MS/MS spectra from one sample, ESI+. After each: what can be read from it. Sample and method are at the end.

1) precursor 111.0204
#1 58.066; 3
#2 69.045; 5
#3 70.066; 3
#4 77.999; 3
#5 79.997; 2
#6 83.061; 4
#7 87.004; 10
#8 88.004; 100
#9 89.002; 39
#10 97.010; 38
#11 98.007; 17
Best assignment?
No confident match or formula. Observed at 381 s.

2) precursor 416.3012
#1 57.070; 4
#2 71.086; 5 C5H11+
#3 79.054; 3
#4 81.070; 4 C6H9+
#5 97.065; 3
#6 107.049; 2
#7 109.065; 2
#8 125.060; 16 C7H9O2+
#9 135.044; 7 C8H7O2+
#10 153.055; 100 C8H9O3+
#11 154.058; 16
#12 155.070; 2
#13 171.065; 72 C8H11O4+
#14 172.069; 13
#15 227.128; 25 C12H19O4+
#16 228.132; 7
Identity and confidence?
Composition C22H42NO6+; not identified further. Observed at 378 s.

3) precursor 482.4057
#1 57.070; 32 C4H9+
#2 69.070; 3
#3 71.086; 30 C5H11+
#4 73.065; 2
#5 83.086; 2
#6 85.101; 19 C6H13+
#7 87.044; 3
#8 89.060; 100
#9 90.063; 4
#10 97.101; 2
#11 99.117; 3
#12 111.117; 2
#13 117.091; 2
#14 133.086; 52
#15 134.089; 3
#16 177.112; 11
#17 195.123; 4
#18 239.149; 3
#19 271.264; 3
#20 283.175; 18 C12H27O7+
#21 284.179; 3
#22 465.379; 5 C25H53O7+ (loss of NH3)
Annotation?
Ion C25H56NO7+, likely [M+NH4]+ of C25H52O7; structure open. Observed at 357 s.
Possible structures for C25H52O7 [M+NH4]+ (probability): CCCCCCCCCCCCCOCCOCCOCCOCCOCCOCCO 0.30 | CC(C)CCCCCCCCCCOCCOCCOCCOCCOCCOCCO 0.11 | not listed 0.59

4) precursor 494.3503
#1 57.070; 3
#2 69.070; 2
#3 87.044; 3
#4 89.060; 12
#5 95.086; 3
#6 133.086; 4
#7 159.081; 2
#8 177.164; 2
#9 181.102; 6 C14H13+
#10 183.117; 5 C14H15+
#11 199.112; 3
#12 211.076; 30 C14H11O2+
#13 212.079; 6
#14 227.107; 4 C15H15O2+
#15 245.118; 2
#16 255.102; 100 C16H15O3+
#17 256.105; 17
#18 259.243; 5 C19H31+
#19 273.112; 3
#20 283.176; 3
#21 329.176; 11
#22 330.179; 2
Best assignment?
Ion C28H48NO6+, likely [M+NH4]+ of C28H44O6; structure open. Observed at 415 s.

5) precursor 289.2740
#1 55.055; 2
#2 57.070; 46 C4H9+
#3 59.050; 3
#4 61.026; 2
#5 71.086; 41 C5H11+
#6 72.089; 4
#7 73.080; 2
#8 85.065; 2
#9 85.101; 21 C6H13+
#10 88.076; 3
#11 89.060; 100
#12 90.063; 3
#13 90.977; 7
#14 107.070; 79 C4H11O3+
#15 108.074; 4
#16 270.971; 2
#17 278.239; 2
What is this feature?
Ion C17H37O3+, likely [M+H]+ of C17H36O3; structure open. Likely class: Organooxygen compounds. Observed at 372 s.
Possible structures for C17H36O3 [M+H]+ (probability): 2-(2-tridecoxyethoxy)ethanol, CCCCCCCCCCCCCOCCOCCO 0.27 | not listed 0.73

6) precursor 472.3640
#1 57.070; 3
#2 71.086; 3
#3 81.070; 2
#4 153.055; 100 C8H9O3+
#5 154.058; 8
#6 171.065; 26 C8H11O4+
#7 172.069; 2
#8 283.191; 10 C16H27O4+
Annotation?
Ion C26H50NO6+, likely [M+NH4]+ of C26H46O6; structure open. Observed at 420 s.

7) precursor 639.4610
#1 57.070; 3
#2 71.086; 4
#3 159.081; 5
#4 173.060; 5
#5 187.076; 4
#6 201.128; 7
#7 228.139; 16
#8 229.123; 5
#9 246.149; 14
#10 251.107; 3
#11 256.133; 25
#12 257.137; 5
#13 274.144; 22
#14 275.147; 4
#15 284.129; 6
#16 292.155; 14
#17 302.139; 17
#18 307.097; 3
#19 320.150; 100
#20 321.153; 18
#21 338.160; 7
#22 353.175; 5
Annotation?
No confident match or formula. Observed at 411 s.

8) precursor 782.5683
#1 55.055; 2
#2 57.070; 4 C4H9+
#3 59.050; 2
#4 60.081; 3
#5 67.055; 3
#6 69.070; 3
#7 71.086; 2
#8 81.070; 5 C6H9+
#9 83.086; 3
#10 85.101; 2
#11 86.097; 42 C5H12N+
#12 89.060; 2
#13 95.086; 6 C7H11+
#14 97.101; 3
#15 109.101; 3
#16 125.000; 6
#17 146.982; 70 C2H5NaO4P+
#18 184.073; 100
What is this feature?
Composition C42H82NNaO8P+; not identified further. Likely class: Glycerophospholipids. Observed at 393 s.

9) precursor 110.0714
#1 54.034; 1
#2 56.050; 1 C3H6N+ (loss of C2H2N2)
#3 58.053; 2
#4 67.029; 1 C3H3N2+ (loss of C2H5N)
#5 68.050; 7 C4H6N+ (loss of CH2N2)
#6 69.045; 19 C3H5N2+ (loss of C2H3N)
#7 70.040; 2
#8 70.065; 10 C4H8N+ (loss of CN2)
#9 71.061; 1 C3H7N2+ (loss of C2HN)
#10 81.045; 2 C4H5N2+ (loss of CH3N)
#11 81.070; 1
#12 82.065; 1
#13 83.061; 5 C4H7N2+ (loss of HCN)
#14 84.081; 1
#15 88.004; 8
#16 89.002; 1
#17 93.045; 4 C5H5N2+ (loss of NH3)
#18 94.065; 1
#19 96.056; 1 C4H6N3+ (loss of CH2)
#20 96.068; 1
#21 97.010; 3
#22 110.071; 100 precursor
Which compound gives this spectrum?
Composition C5H8N3+; not identified further. Observed at 418 s.

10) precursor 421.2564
#1 57.070; 18 C4H9+
#2 71.086; 14 C5H11+
#3 85.101; 8 C6H13+
#4 89.060; 49
#5 90.977; 8
#6 123.081; 7 C8H11O+
#7 127.112; 8 C8H15O+
#8 133.086; 16
#9 153.055; 37 C8H9O3+
#10 171.065; 25 C8H11O4+
#11 171.138; 21 C10H19O2+
#12 195.123; 19 C8H19O5+
#13 207.113; 48
#14 208.117; 9
#15 225.124; 34
#16 226.126; 7
#17 239.150; 6 C10H23O6+
#18 255.231; 8 C16H31O2+
#19 265.867; 7
#20 309.132; 8 C14H22NaO6+
#21 309.183; 7
#22 421.257; 100 precursor
Identity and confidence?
Composition C22H38NaO6+; not identified further. Another ion of the same compound would help confirm this. Observed at 371 s.

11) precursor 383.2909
#1 57.070; 6 C4H9+
#2 71.086; 7 C5H11+
#3 95.086; 3
#4 107.086; 3
#5 109.065; 3
#6 111.044; 4
#7 121.101; 18 C9H13+
#8 125.060; 4
#9 134.097; 10 C9H12N+
#10 148.112; 8 C10H14N+
#11 149.096; 13 C10H13O+
#12 166.123; 10 C10H16NO+
#13 167.107; 15 C10H15O2+
#14 176.107; 23 C11H14NO+
#15 177.110; 3
#16 181.050; 3
#17 194.118; 100 C11H16NO2+
#18 195.121; 12
#19 212.128; 49 C11H18NO3+
#20 213.132; 6
#21 254.139; 5 C13H20NO4+
#22 324.254; 6 C19H34NO3+ (loss of C2H5NO)
What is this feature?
Ion C21H39N2O4+, likely [M+NH4]+ of C21H35NO4; structure open. Observed at 353 s.

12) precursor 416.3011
#1 57.070; 4
#2 71.086; 4
#3 79.054; 2
#4 81.070; 3
#5 107.049; 2
#6 125.060; 13 C7H9O2+
#7 135.044; 6 C8H7O2+
#8 153.055; 100 C8H9O3+
#9 154.058; 9
#10 171.065; 69 C8H11O4+
#11 172.069; 5
#12 227.128; 29 C12H19O4+
#13 228.131; 4
#14 283.191; 4
What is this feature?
Composition C22H42NO6+; not identified further. Observed at 389 s.

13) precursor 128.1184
#1 58.066; 3
#2 59.061; 41 C2H7N2+ (loss of C4H7N)
#3 60.045; 25
#4 68.050; 3
#5 70.066; 56 C4H8N+ (loss of C2H6N2)
#6 71.069; 2
#7 72.081; 3
#8 83.061; 14 C4H7N2+ (loss of C2H7N)
#9 84.081; 2
#10 85.076; 39 C4H9N2+ (loss of C2H5N)
#11 86.060; 3
#12 87.092; 3
#13 111.092; 100 C6H11N2+ (loss of NH3)
#14 112.095; 7
#15 128.118; 14 precursor
Best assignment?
Composition C6H14N3+; not identified further. Observed at 418 s.
Possible structures for C6H13N3 [M+H]+ (probability): 2-(2-methyl-4,5-dihydroimidazol-1-yl)ethanamine, CC1=NCCN1CCN 0.10 | not listed 0.90

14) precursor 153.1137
#1 59.061; 6 C2H7N2+ (loss of C5H6N2)
#2 68.050; 6 C4H6N+ (loss of C3H7N3)
#3 69.045; 5 C3H5N2+ (loss of C4H8N2)
#4 70.040; 4
#5 70.066; 22 C4H8N+ (loss of C3H5N3)
#6 71.061; 10 C3H7N2+ (loss of C4H6N2)
#7 72.045; 4
#8 72.081; 5 C4H10N+ (loss of C3H3N3)
#9 83.061; 5 C4H7N2+ (loss of C3H6N2)
#10 85.076; 14 C4H9N2+ (loss of C3H4N2)
#11 95.060; 19 C5H7N2+ (loss of C2H6N2)
#12 97.076; 5 C5H9N2+ (loss of C2H4N2)
#13 109.076; 8 C6H9N2+ (loss of CH4N2)
#14 110.071; 30 C5H8N3+ (loss of C2H5N)
#15 111.067; 6 C4H7N4+ (loss of C3H6)
#16 111.079; 12
#17 111.092; 43 C6H11N2+ (loss of CH2N2)
#18 112.051; 13
#19 112.087; 100 C5H10N3+ (loss of C2H3N)
#20 114.103; 4 C5H12N3+ (loss of C2HN)
#21 136.087; 24 C7H10N3+ (loss of NH3)
#22 153.114; 56 precursor
Annotation?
Composition C7H13N4+; not identified further. Observed at 413 s.

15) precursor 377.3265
#1 57.070; 64 C4H9+
#2 69.070; 3
#3 71.086; 63 C5H11+
#4 81.070; 5 C6H9+
#5 83.049; 3
#6 83.086; 4
#7 85.101; 35 C6H13+
#8 89.060; 100
#9 90.063; 6
#10 90.977; 5
#11 97.101; 4
#12 102.091; 6
#13 107.070; 6 C4H11O3+
#14 111.117; 3
#15 127.076; 7 C7H11O2+
#16 133.086; 42
#17 151.097; 14 C6H15O4+
#18 177.112; 5
#19 184.889; 3
#20 195.123; 41 C8H19O5+
#21 196.126; 3
#22 377.326; 6 precursor
Best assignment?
Composition C21H45O5+; not identified further. Observed at 347 s.

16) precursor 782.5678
#1 55.055; 2
#2 57.070; 4 C4H9+
#3 59.050; 2
#4 60.081; 3
#5 67.055; 3
#6 69.070; 6 C5H9+
#7 71.073; 4
#8 71.086; 3
#9 81.070; 6 C6H9+
#10 83.086; 5 C6H11+
#11 85.101; 3
#12 86.097; 51 C5H12N+
#13 89.060; 3
#14 95.086; 8 C7H11+
#15 97.101; 3
#16 109.101; 4
#17 121.101; 3
#18 125.000; 6
#19 135.117; 2
#20 146.982; 83 C2H5NaO4P+
#21 147.985; 2
#22 184.073; 100
Identity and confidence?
Composition C42H82NNaO8P+; not identified further. Likely class: Glycerophospholipids. Observed at 414 s.

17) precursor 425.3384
#1 57.070; 10 C4H9+
#2 71.086; 14 C5H11+
#3 89.060; 10
#4 95.086; 4
#5 121.101; 9 C9H13+
#6 133.086; 6
#7 134.096; 5 C9H12N+
#8 148.112; 10 C10H14N+
#9 149.023; 3
#10 149.096; 7 C10H13O+
#11 166.123; 13 C10H16NO+
#12 167.107; 7 C10H15O2+
#13 176.107; 22 C11H14NO+
#14 194.118; 54 C11H16NO2+
#15 195.121; 7
#16 212.128; 5 C11H18NO3+
#17 222.113; 100 C12H16NO3+
#18 223.116; 14
#19 239.149; 4
#20 240.123; 38 C12H18NO4+
#21 241.127; 5
#22 278.175; 9
Best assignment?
Ion C24H45N2O4+, likely [M+NH4]+ of C24H41NO4; structure open. Observed at 389 s.

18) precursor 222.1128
#1 58.066; 55 C3H8N+
#2 60.081; 5 C3H10N+
#3 79.055; 6 C6H7+
#4 91.054; 17 C7H7+
#5 93.070; 23 C7H9+
#6 113.964; 18
#7 119.049; 53 C8H7O+
#8 121.065; 9 C8H9O+
#9 135.044; 16 C8H7O2+ (loss of C4H9NO)
#10 137.964; 11
#11 140.962; 7
#12 141.959; 20
#13 155.975; 17
#14 156.983; 6
#15 159.969; 11
#16 163.039; 11 C9H7O3+ (loss of C3H9N)
#17 165.055; 24 C9H9O3+ (loss of C3H7N)
#18 177.957; 7
#19 178.123; 45 C11H16NO+ (loss of CO2)
#20 179.126; 6
#21 200.972; 12
#22 222.113; 100 precursor
Identity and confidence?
Composition C12H16NO3+; not identified further. Observed at 396 s.

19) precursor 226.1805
#1 55.055; 16
#2 67.055; 38
#3 69.070; 17
#4 79.054; 20 C6H7+
#5 81.070; 86 C6H9+
#6 83.086; 30 C6H11+
#7 90.977; 32
#8 93.070; 33 C7H9+
#9 95.086; 100 C7H11+
#10 97.101; 17 C7H13+
#11 107.086; 46 C8H11+
#12 109.101; 35 C8H13+
#13 121.101; 20 C9H13+
#14 131.086; 34 C10H11+ (loss of C3H13NO2)
#15 133.101; 14
#16 147.117; 17 C11H15+ (loss of C2H9NO2)
#17 149.133; 20 C11H17+ (loss of C2H7NO2)
#18 163.148; 20 C12H19+ (loss of CH5NO2)
#19 173.133; 57 C13H17+ (loss of 2 H2O + NH3)
#20 175.148; 24
#21 191.143; 14 C13H19O+ (loss of H2O + NH3)
#22 226.180; 21 precursor
What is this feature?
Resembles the [M+H-H2O]+ spectrum of Brassylic acid (O=C(O)CCCCCCCCCCCC(=O)O, m/z 227.1642); the precursor differs by +HN -O. 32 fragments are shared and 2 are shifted. Ion formula C13H24NO2+. Reads as O replaced by NH (such as acid to amide). The link is tentative. Observed at 402 s.

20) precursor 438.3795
#1 57.070; 14 C4H9+
#2 71.086; 12 C5H11+
#3 74.097; 3
#4 85.101; 7 C6H13+
#5 89.060; 100
#6 90.063; 4
#7 133.086; 63
#8 134.089; 3
#9 149.024; 2
#10 151.097; 6 C6H15O4+
#11 177.112; 9
#12 195.123; 3
#13 239.149; 59 C10H23O6+
#14 240.153; 6
#15 421.353; 3
Which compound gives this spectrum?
Ion C23H52NO6+, likely [M+NH4]+ of C23H48O6; structure open. Likely class: Organooxygen compounds. Observed at 372 s.
Possible structures for C23H48O6 [M+NH4]+ (probability): 2-[2-[2-[2-(2-tridecoxyethoxy)ethoxy]ethoxy]ethoxy]ethanol, CCCCCCCCCCCCCOCCOCCOCCOCCOCCO 0.13 | CCCCCCCCCCCC(C)OCCOCCOCCOCCOCCO (in silico) 0.08 | CCCCCCCC(CCCCC)OCCOCCOCCOCCOCCO 0.03 | not listed 0.76

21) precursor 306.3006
#1 57.070; 100 C4H9+
#2 58.074; 4
#3 69.070; 2
#4 71.086; 94 C5H11+
#5 72.089; 5
#6 85.101; 60 C6H13+
#7 86.105; 3
#8 89.060; 65
#9 90.063; 2
#10 90.977; 23
#11 99.117; 6 C7H15+
#12 107.070; 88 C4H11O3+
#13 108.074; 4
#14 113.133; 4
#15 255.881; 2
#16 289.274; 11 C17H37O3+ (loss of NH3)
#17 290.278; 2
What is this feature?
Ion C17H40NO3+, likely [M+NH4]+ of C17H36O3; structure open. Observed at 361 s.
Possible structures for C17H36O3 [M+NH4]+ (probability): 2-(2-tridecoxyethoxy)ethanol, CCCCCCCCCCCCCOCCOCCO 0.17 | not listed 0.83

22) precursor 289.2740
#1 57.070; 100 C4H9+
#2 58.074; 4
#3 71.086; 82 C5H11+
#4 72.089; 5
#5 85.101; 49 C6H13+
#6 86.105; 3
#7 89.060; 54
#8 90.063; 2
#9 90.977; 4
#10 99.117; 3
#11 107.070; 36 C4H11O3+
Which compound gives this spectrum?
Ion C17H37O3+, likely [M+H]+ of C17H36O3; structure open. Observed at 361 s.
Possible structures for C17H36O3 [M+H]+ (probability): 2-(2-tridecoxyethoxy)ethanol, CCCCCCCCCCCCCOCCOCCO 0.27 | not listed 0.73

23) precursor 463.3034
#1 57.070; 6 C4H9+
#2 71.086; 6 C5H11+
#3 74.072; 5
#4 90.977; 15
#5 95.085; 11 C7H11+
#6 119.086; 7 C9H11+
#7 123.117; 6 C9H15+
#8 137.023; 5 C7H5O3+
#9 141.055; 8 C7H9O3+
#10 142.058; 6
#11 149.000; 6
#12 158.964; 11
#13 168.962; 5
#14 187.879; 6
#15 199.089; 6
#16 207.174; 5 C14H23O+
#17 249.963; 5
#18 272.247; 6
#19 343.788; 5
#20 345.086; 6
#21 351.178; 18 C17H28NaO6+
#22 463.304; 100 precursor
Annotation?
Composition C25H44NaO6+; not identified further. Another ion of the same compound would help confirm this. Observed at 419 s.

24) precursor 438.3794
#1 57.070; 47 C4H9+
#2 69.070; 4
#3 71.086; 42 C5H11+
#4 73.065; 3
#5 83.086; 3
#6 85.101; 28 C6H13+
#7 89.060; 100
#8 90.063; 5
#9 97.101; 2
#10 99.117; 3
#11 111.117; 2
#12 133.086; 64
#13 134.089; 4
#14 151.097; 6 C6H15O4+
#15 177.112; 10
#16 195.123; 3
#17 239.149; 38 C10H23O6+
#18 240.153; 4
#19 421.353; 15 C23H49O6+ (loss of NH3)
#20 422.356; 4
Identity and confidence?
Ion C23H52NO6+, likely [M+NH4]+ of C23H48O6; structure open. Observed at 350 s.
Possible structures for C23H48O6 [M+NH4]+ (probability): 2-[2-[2-[2-(2-tridecoxyethoxy)ethoxy]ethoxy]ethoxy]ethanol, CCCCCCCCCCCCCOCCOCCOCCOCCOCCO 0.30 | not listed 0.70

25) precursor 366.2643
#1 57.070; 2
#2 89.060; 2
#3 145.101; 2
#4 151.097; 3
#5 173.096; 44 C12H13O+
#6 174.099; 6
#7 201.091; 100 C13H13O2+
#8 202.095; 15
#9 237.160; 3
#10 275.164; 3
#11 303.147; 3
Which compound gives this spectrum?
Ion C21H36NO4+, likely [M+NH4]+ of C21H32O4; structure open. Observed at 377 s.

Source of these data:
Species: Mus musculus
Instrument: Q Exactive
Study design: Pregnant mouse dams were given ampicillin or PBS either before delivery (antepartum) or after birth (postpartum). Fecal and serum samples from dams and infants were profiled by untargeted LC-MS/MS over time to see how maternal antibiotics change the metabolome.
Method: C18 positive mode DDA Q Exactive
Project: Maternal Infant Mouse Antibiotics
Tags: antibiotics, milk
Repository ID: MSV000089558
